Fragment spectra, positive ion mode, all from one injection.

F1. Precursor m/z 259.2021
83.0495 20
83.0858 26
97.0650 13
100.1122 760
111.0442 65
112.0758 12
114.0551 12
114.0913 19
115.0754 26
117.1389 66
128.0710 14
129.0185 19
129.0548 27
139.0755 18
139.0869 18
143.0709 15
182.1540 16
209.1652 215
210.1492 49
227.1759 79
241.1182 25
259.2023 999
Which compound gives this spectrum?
Likely formula C13H26N2O3 ([M+H]+, ion C13H27N2O3+). Estimated probability 0.97. It comes off at 1.0 min.
Fragment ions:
- 100.1122 C6H14N+
- 111.0442 C6H7O2+
- 117.1389 C6H17N2+
- 209.1652 C12H21N2O+
- 210.1492 C12H20NO2+
- 227.1759 C12H23N2O2+
- 259.2023 C13H27N2O3+ (precursor)
Ranked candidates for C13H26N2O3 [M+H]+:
- methyl 6-(6-aminohexylamino)-6-oxohexanoate, COC(=O)CCCCC(=O)NCCCCCCN (45%)
- 7-(6-aminohexylamino)-7-oxoheptanoic acid, NCCCCCCNC(=O)CCCCCC(=O)O (18%)
- not listed (37%)

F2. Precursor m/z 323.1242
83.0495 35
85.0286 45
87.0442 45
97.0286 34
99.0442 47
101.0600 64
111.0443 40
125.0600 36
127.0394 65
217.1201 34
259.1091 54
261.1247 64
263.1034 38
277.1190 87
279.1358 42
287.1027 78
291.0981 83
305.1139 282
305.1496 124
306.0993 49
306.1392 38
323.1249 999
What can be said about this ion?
Composition C15H19N2O6+; not identified further. Estimated probability 0.91. It comes off at 1.1 min.
Fragment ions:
- 83.0495 C5H7O+
- 85.0286 C4H5O2+
- 87.0442 C4H7O2+
- 97.0286 C5H5O2+
- 99.0442 C5H7O2+
- 101.0600 C5H9O2+
- 111.0443 C6H7O2+
- 125.0600 C7H9O2+
- 127.0394 C6H7O3+
- 261.1247 C14H17N2O3+
- 263.1034 C13H15N2O4+
- 277.1190 C14H17N2O4+
- 287.1027 C15H15N2O4+
- 291.0981 C14H15N2O5+
- 305.1139 C15H17N2O5+
- 323.1249 C15H19N2O6+ (precursor)

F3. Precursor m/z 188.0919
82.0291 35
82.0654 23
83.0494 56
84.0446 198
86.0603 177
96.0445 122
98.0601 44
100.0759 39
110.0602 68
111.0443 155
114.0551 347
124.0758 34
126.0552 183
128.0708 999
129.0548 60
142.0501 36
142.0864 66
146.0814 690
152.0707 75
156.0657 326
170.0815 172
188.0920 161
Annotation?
Composition C8H14NO4+; not identified further. Estimated probability 1.00. It comes off at 1.2 min.
Fragment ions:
- 83.0494 C5H7O+
- 84.0446 C4H6NO+
- 86.0603 C4H8NO+
- 96.0445 C5H6NO+
- 98.0601 C5H8NO+
- 110.0602 C6H8NO+
- 111.0443 C6H7O2+
- 114.0551 C5H8NO2+
- 126.0552 C6H8NO2+
- 128.0708 C6H10NO2+
- 129.0548 C6H9O3+
- 142.0864 C7H12NO2+
- 146.0814 C6H12NO3+
- 152.0707 C8H10NO2+
- 156.0657 C7H10NO3+
- 170.0815 C8H12NO3+
- 188.0920 C8H14NO4+ (precursor)

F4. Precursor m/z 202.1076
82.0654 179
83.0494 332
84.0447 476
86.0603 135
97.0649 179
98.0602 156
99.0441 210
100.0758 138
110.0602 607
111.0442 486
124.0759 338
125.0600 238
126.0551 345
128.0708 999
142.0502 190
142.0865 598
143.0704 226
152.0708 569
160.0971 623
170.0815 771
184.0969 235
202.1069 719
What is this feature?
Composition C9H16NO4+; not identified further. Estimated probability 1.00. It comes off at 1.2 min.
Fragment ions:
- 82.0654 C5H8N+
- 83.0494 C5H7O+
- 84.0447 C4H6NO+
- 86.0603 C4H8NO+
- 97.0649 C6H9O+
- 98.0602 C5H8NO+
- 99.0441 C5H7O2+
- 100.0758 C5H10NO+
- 110.0602 C6H8NO+
- 111.0442 C6H7O2+
- 124.0759 C7H10NO+
- 125.0600 C7H9O2+
- 126.0551 C6H8NO2+
- 128.0708 C6H10NO2+
- 142.0502 C6H8NO3+
- 142.0865 C7H12NO2+
- 143.0704 C7H11O3+
- 152.0708 C8H10NO2+
- 160.0971 C7H14NO3+
- 170.0815 C8H12NO3+
- 184.0969 C9H14NO3+
- 202.1069 C9H16NO4+ (precursor)

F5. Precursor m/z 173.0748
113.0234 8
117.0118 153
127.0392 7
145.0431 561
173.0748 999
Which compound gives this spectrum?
Likely formula C7H12N2OS ([M+H]+, ion C7H13N2OS+). Estimated probability 0.91. It comes off at 1.0 min.
Fragment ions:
- 117.0118 C3H5N2OS+
- 145.0431 C5H9N2OS+
- 173.0748 C7H13N2OS+ (precursor)

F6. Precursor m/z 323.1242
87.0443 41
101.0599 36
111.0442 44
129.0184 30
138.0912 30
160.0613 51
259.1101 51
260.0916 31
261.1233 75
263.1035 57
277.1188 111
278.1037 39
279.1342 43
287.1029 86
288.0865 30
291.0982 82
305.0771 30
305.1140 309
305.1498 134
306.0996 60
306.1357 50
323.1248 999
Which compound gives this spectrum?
Composition C15H19N2O6+; not identified further. Estimated probability 0.99. It comes off at 1.2 min.
Fragment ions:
- 87.0443 C4H7O2+
- 101.0599 C5H9O2+
- 111.0442 C6H7O2+
- 129.0184 C5H5O4+
- 138.0912 C8H12NO+
- 160.0613 C6H10NO4+
- 260.0916 C14H14NO4+
- 261.1233 C14H17N2O3+
- 263.1035 C13H15N2O4+
- 277.1188 C14H17N2O4+
- 279.1342 C14H19N2O4+
- 287.1029 C15H15N2O4+
- 288.0865 C15H14NO5+
- 291.0982 C14H15N2O5+
- 305.1140 C15H17N2O5+
- 323.1248 C15H19N2O6+ (precursor)

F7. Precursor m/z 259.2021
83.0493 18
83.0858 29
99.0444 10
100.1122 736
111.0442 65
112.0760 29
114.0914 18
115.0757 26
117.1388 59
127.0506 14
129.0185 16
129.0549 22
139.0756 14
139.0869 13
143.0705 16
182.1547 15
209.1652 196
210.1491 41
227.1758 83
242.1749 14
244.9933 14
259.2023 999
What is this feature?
Likely formula C13H26N2O3 ([M+H]+, ion C13H27N2O3+). Estimated probability 0.98. It comes off at 1.1 min.
Fragment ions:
- 100.1122 C6H14N+
- 111.0442 C6H7O2+
- 117.1388 C6H17N2+
- 209.1652 C12H21N2O+
- 210.1491 C12H20NO2+
- 227.1758 C12H23N2O2+
- 259.2023 C13H27N2O3+ (precursor)
Ranked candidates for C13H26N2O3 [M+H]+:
- methyl 6-(6-aminohexylamino)-6-oxohexanoate, COC(=O)CCCCC(=O)NCCCCCCN (45%)
- 7-(6-aminohexylamino)-7-oxoheptanoic acid, NCCCCCCNC(=O)CCCCCC(=O)O (18%)
- not listed (37%)

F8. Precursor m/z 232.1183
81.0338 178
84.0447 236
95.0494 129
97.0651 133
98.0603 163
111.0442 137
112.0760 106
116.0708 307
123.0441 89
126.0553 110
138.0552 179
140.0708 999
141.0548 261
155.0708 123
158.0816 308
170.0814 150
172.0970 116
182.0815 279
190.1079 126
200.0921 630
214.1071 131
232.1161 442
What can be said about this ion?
Composition C10H18NO5+; not identified further. Estimated probability 1.00. It comes off at 1.2 min.
Fragment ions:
- 81.0338 C5H5O+
- 84.0447 C4H6NO+
- 95.0494 C6H7O+
- 97.0651 C6H9O+
- 98.0603 C5H8NO+
- 111.0442 C6H7O2+
- 112.0760 C6H10NO+
- 116.0708 C5H10NO2+
- 123.0441 C7H7O2+
- 126.0553 C6H8NO2+
- 138.0552 C7H8NO2+
- 140.0708 C7H10NO2+
- 141.0548 C7H9O3+
- 155.0708 C8H11O3+
- 158.0816 C7H12NO3+
- 170.0814 C8H12NO3+
- 172.0970 C8H14NO3+
- 182.0815 C9H12NO3+
- 190.1079 C8H16NO4+
- 200.0921 C9H14NO4+
- 214.1071 C10H16NO4+
- 232.1161 C10H18NO5+ (precursor)

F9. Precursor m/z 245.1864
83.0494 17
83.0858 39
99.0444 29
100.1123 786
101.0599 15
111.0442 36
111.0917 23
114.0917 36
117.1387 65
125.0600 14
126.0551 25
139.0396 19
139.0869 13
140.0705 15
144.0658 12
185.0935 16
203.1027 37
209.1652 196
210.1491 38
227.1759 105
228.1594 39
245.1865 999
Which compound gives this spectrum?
Likely formula C12H24N2O3 ([M+H]+, ion C12H25N2O3+). Estimated probability 0.96. It comes off at 1.0 min.
Fragment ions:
- 83.0858 C6H11+
- 100.1123 C6H14N+
- 111.0442 C6H7O2+
- 114.0917 C6H12NO+
- 117.1387 C6H17N2+
- 209.1652 C12H21N2O+
- 210.1491 C12H20NO2+
- 227.1759 C12H23N2O2+
- 228.1594 C12H22NO3+
- 245.1865 C12H25N2O3+ (precursor)
Ranked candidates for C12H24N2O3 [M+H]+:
- 6-(6-aminohexylamino)-6-oxohexanoic acid, NCCCCCCNC(=O)CCCCC(=O)O (in silico) (22%)
- not listed (78%)

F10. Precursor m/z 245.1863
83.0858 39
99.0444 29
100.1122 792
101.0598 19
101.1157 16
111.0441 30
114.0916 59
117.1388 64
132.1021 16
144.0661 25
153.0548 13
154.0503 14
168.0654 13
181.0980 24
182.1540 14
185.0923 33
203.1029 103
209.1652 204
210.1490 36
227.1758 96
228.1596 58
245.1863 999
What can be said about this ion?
Likely formula C12H24N2O3 ([M+H]+, ion C12H25N2O3+). Class: Fatty Acyls. Estimated probability 0.97. It comes off at 1.2 min.
Fragment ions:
- 83.0858 C6H11+
- 100.1122 C6H14N+
- 114.0916 C6H12NO+
- 117.1388 C6H17N2+
- 209.1652 C12H21N2O+
- 210.1490 C12H20NO2+
- 227.1758 C12H23N2O2+
- 228.1596 C12H22NO3+
- 245.1863 C12H25N2O3+ (precursor)
Ranked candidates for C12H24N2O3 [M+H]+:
- 6-(6-aminohexylamino)-6-oxohexanoic acid, NCCCCCCNC(=O)CCCCC(=O)O (in silico) (10%)
- not listed (90%)

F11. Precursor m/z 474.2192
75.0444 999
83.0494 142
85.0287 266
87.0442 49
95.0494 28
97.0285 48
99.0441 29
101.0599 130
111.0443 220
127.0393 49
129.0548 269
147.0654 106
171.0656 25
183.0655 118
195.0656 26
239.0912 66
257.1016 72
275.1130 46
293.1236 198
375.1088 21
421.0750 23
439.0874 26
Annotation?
Likely formula C18H32O13 ([M+NH4]+, ion C18H36NO13+). Estimated probability 1.00. It comes off at 1.0 min.
Fragment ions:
- 75.0444 C3H7O2+
- 83.0494 C5H7O+
- 85.0287 C4H5O2+
- 87.0442 C4H7O2+
- 97.0285 C5H5O2+
- 101.0599 C5H9O2+
- 111.0443 C6H7O2+
- 127.0393 C6H7O3+
- 129.0548 C6H9O3+
- 147.0654 C6H11O4+
- 183.0655 C9H11O4+
- 239.0912 C12H15O5+
- 257.1016 C12H17O6+
- 293.1236 C12H21O8+

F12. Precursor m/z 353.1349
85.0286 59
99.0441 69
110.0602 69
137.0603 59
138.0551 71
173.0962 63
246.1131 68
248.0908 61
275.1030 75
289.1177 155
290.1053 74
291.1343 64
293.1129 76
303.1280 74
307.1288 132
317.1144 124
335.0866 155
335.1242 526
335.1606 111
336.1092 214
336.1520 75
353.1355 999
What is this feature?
Composition C16H21N2O7+; not identified further. Estimated probability 0.94. It comes off at 1.2 min.
Fragment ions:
- 85.0286 C4H5O2+
- 99.0441 C5H7O2+
- 110.0602 C6H8NO+
- 137.0603 C8H9O2+
- 138.0551 C7H8NO2+
- 173.0962 C12H13O+
- 246.1131 C14H16NO3+
- 275.1030 C14H15N2O4+
- 289.1177 C15H17N2O4+
- 291.1343 C15H19N2O4+
- 293.1129 C14H17N2O5+
- 307.1288 C15H19N2O5+
- 317.1144 C16H17N2O5+
- 335.1242 C16H19N2O6+
- 336.1092 C16H18NO7+
- 353.1355 C16H21N2O7+ (precursor)

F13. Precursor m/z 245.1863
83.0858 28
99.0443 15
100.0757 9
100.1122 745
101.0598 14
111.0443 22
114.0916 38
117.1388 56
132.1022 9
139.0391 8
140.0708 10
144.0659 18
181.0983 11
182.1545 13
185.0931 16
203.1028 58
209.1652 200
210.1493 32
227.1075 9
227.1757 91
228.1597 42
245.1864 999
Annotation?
Likely formula C12H24N2O3 ([M+H]+, ion C12H25N2O3+). Estimated probability 0.98. It comes off at 1.3 min.
Fragment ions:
- 100.1122 C6H14N+
- 114.0916 C6H12NO+
- 117.1388 C6H17N2+
- 209.1652 C12H21N2O+
- 210.1493 C12H20NO2+
- 227.1757 C12H23N2O2+
- 228.1597 C12H22NO3+
- 245.1864 C12H25N2O3+ (precursor)
Ranked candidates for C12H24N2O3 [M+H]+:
- 6-(6-aminohexylamino)-6-oxohexanoic acid, NCCCCCCNC(=O)CCCCC(=O)O (in silico) (22%)
- not listed (78%)

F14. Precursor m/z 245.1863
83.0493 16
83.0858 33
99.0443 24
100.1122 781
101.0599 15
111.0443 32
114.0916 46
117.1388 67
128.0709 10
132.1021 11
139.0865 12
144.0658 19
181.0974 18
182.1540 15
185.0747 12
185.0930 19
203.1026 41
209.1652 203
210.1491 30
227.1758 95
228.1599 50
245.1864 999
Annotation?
Likely formula C12H24N2O3 ([M+H]+, ion C12H25N2O3+). Estimated probability 0.97. It comes off at 1.1 min.
Fragment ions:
- 83.0858 C6H11+
- 100.1122 C6H14N+
- 111.0443 C6H7O2+
- 114.0916 C6H12NO+
- 117.1388 C6H17N2+
- 209.1652 C12H21N2O+
- 227.1758 C12H23N2O2+
- 228.1599 C12H22NO3+
- 245.1864 C12H25N2O3+ (precursor)
Ranked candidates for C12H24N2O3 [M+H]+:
- 6-(6-aminohexylamino)-6-oxohexanoic acid, NCCCCCCNC(=O)CCCCC(=O)O (in silico) (22%)
- not listed (78%)

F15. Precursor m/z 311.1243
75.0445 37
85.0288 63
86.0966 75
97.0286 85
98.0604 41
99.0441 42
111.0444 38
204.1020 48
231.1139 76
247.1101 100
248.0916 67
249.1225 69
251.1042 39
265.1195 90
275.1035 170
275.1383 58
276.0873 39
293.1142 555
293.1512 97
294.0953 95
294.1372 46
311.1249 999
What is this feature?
Likely formula C14H18N2O6 ([M+H]+, ion C14H19N2O6+). Estimated probability 0.85. It comes off at 1.1 min.
Fragment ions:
- 75.0445 C3H7O2+
- 85.0288 C4H5O2+
- 86.0966 C5H12N+
- 97.0286 C5H5O2+
- 98.0604 C5H8NO+
- 99.0441 C5H7O2+
- 111.0444 C6H7O2+
- 204.1020 C12H14NO2+
- 231.1139 C13H15N2O2+
- 248.0916 C13H14NO4+
- 265.1195 C13H17N2O4+
- 275.1035 C14H15N2O4+
- 276.0873 C14H14NO5+
- 293.1142 C14H17N2O5+
- 311.1249 C14H19N2O6+ (precursor)

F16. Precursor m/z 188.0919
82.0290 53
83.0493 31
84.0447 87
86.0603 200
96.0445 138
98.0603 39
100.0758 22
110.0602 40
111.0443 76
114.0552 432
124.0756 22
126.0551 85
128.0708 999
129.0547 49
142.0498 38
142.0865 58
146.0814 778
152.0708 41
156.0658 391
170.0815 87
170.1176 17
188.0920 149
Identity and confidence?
Composition C8H14NO4+; not identified further. Estimated probability 1.00. It comes off at 1.3 min.
Fragment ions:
- 82.0290 C4H4NO+
- 84.0447 C4H6NO+
- 86.0603 C4H8NO+
- 96.0445 C5H6NO+
- 110.0602 C6H8NO+
- 111.0443 C6H7O2+
- 114.0552 C5H8NO2+
- 126.0551 C6H8NO2+
- 128.0708 C6H10NO2+
- 129.0547 C6H9O3+
- 142.0865 C7H12NO2+
- 146.0814 C6H12NO3+
- 152.0708 C8H10NO2+
- 156.0658 C7H10NO3+
- 170.0815 C8H12NO3+
- 188.0920 C8H14NO4+ (precursor)

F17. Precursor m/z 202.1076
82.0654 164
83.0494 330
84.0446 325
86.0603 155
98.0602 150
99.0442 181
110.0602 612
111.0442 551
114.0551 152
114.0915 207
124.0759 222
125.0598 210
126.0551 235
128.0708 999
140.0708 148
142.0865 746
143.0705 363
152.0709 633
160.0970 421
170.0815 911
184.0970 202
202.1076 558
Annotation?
Composition C9H16NO4+; not identified further. Estimated probability 1.00. It comes off at 1.1 min.
Fragment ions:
- 82.0654 C5H8N+
- 83.0494 C5H7O+
- 84.0446 C4H6NO+
- 86.0603 C4H8NO+
- 98.0602 C5H8NO+
- 99.0442 C5H7O2+
- 110.0602 C6H8NO+
- 111.0442 C6H7O2+
- 114.0551 C5H8NO2+
- 114.0915 C6H12NO+
- 124.0759 C7H10NO+
- 125.0598 C7H9O2+
- 126.0551 C6H8NO2+
- 128.0708 C6H10NO2+
- 140.0708 C7H10NO2+
- 142.0865 C7H12NO2+
- 143.0705 C7H11O3+
- 152.0709 C8H10NO2+
- 160.0970 C7H14NO3+
- 170.0815 C8H12NO3+
- 184.0970 C9H14NO3+
- 202.1076 C9H16NO4+ (precursor)

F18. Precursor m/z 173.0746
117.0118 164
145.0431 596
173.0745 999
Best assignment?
Likely formula C7H12N2OS ([M+H]+, ion C7H13N2OS+). Estimated probability 0.95. It comes off at 1.1 min.
Fragment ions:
- 117.0118 C3H5N2OS+
- 145.0431 C5H9N2OS+
- 173.0745 C7H13N2OS+ (precursor)

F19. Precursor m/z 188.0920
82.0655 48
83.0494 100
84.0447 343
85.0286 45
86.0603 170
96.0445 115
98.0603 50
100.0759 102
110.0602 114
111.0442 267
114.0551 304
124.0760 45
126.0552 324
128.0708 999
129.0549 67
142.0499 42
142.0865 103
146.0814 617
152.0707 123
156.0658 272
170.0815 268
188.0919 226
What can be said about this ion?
Composition C8H14NO4+; not identified further. Estimated probability 1.00. It comes off at 1.1 min.
Fragment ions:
- 82.0655 C5H8N+
- 83.0494 C5H7O+
- 84.0447 C4H6NO+
- 85.0286 C4H5O2+
- 86.0603 C4H8NO+
- 96.0445 C5H6NO+
- 98.0603 C5H8NO+
- 100.0759 C5H10NO+
- 110.0602 C6H8NO+
- 111.0442 C6H7O2+
- 114.0551 C5H8NO2+
- 124.0760 C7H10NO+
- 126.0552 C6H8NO2+
- 128.0708 C6H10NO2+
- 129.0549 C6H9O3+
- 142.0499 C6H8NO3+
- 142.0865 C7H12NO2+
- 146.0814 C6H12NO3+
- 152.0707 C8H10NO2+
- 156.0658 C7H10NO3+
- 170.0815 C8H12NO3+
- 188.0919 C8H14NO4+ (precursor)

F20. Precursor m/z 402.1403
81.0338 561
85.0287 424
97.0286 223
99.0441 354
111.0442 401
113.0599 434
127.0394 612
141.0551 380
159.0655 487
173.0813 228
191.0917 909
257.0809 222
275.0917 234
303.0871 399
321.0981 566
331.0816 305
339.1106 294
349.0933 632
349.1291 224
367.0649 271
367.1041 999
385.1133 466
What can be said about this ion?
Likely formula C17H20O10 ([M+NH4]+, ion C17H24NO10+). Estimated probability 0.99. It comes off at 1.2 min.
Fragment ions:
- 81.0338 C5H5O+
- 85.0287 C4H5O2+
- 97.0286 C5H5O2+
- 99.0441 C5H7O2+
- 111.0442 C6H7O2+
- 113.0599 C6H9O2+
- 127.0394 C6H7O3+
- 141.0551 C7H9O3+
- 159.0655 C7H11O4+
- 173.0813 C8H13O4+
- 191.0917 C8H15O5+
- 257.0809 C15H13O4+
- 275.0917 C15H15O5+
- 303.0871 C16H15O6+
- 321.0981 C16H17O7+
- 331.0816 C17H15O7+
- 349.0933 C17H17O8+
- 367.1041 C17H19O9+
- 385.1133 C17H21O10+

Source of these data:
Source given for the study: environmental samples
MS platform: Q Exactive
Preparation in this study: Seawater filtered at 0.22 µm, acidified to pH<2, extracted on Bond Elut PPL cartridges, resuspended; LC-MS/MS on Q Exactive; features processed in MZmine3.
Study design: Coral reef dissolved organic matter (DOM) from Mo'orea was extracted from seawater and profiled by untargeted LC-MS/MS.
Method: Q Exactive LC-MS/MS, PPL extract
Setting: coral reef, Mo'orea
Material: seawater DOM (PPL extract)
Dataset: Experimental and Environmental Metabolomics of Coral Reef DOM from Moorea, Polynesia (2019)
